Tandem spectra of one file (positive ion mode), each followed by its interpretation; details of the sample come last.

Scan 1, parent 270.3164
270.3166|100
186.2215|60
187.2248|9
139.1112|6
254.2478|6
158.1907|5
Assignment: Ion formula C18H40N+; adduct and structure open. Class: Organonitrogen compounds. RT = 6.2 min.
Peak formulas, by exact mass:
- 270.3166 C18H40N+ (precursor)
- 186.2215 C12H28N+
- 158.1907 C10H24N+

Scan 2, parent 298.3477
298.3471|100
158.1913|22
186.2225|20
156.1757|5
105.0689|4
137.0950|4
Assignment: Ion formula C20H44N+; adduct and structure open. Class: Organonitrogen compounds. RT = 6.9 min.
Peak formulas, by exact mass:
- 298.3471 C20H44N+ (precursor)
- 186.2225 C12H28N+
- 158.1913 C10H24N+
- 156.1757 C10H22N+

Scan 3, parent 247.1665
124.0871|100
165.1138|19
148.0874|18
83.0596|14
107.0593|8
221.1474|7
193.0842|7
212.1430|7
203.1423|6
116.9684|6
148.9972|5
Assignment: Tentative composition C12H19N6+. RT = 8.4 min.
Peak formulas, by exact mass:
- 165.1138 C8H13N4+
- 148.0874 C8H10N3+
- 124.0871 C6H10N3+
- 107.0593 C6H7N2+
- 83.0596 C4H7N2+

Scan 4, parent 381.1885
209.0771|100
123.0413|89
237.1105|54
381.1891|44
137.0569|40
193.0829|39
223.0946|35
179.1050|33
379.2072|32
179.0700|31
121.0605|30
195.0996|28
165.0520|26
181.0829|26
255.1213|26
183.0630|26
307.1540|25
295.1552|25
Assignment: Ion C18H30NaO7+, likely [M+Na]+ of C18H30O7; structure open. RT = 11.4 min.
Peak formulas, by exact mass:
- 381.1891 C18H30NaO7+ (precursor)
- 179.1050 C9H16NaO2+

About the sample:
Mass spectrometer: maXis
Run details: run type: blank; method: C18 UHPLC, Bruker maXis QTOF, positive mode
Study: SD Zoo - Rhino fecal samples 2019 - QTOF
Keywords: rhino, transition, fecal metabolome
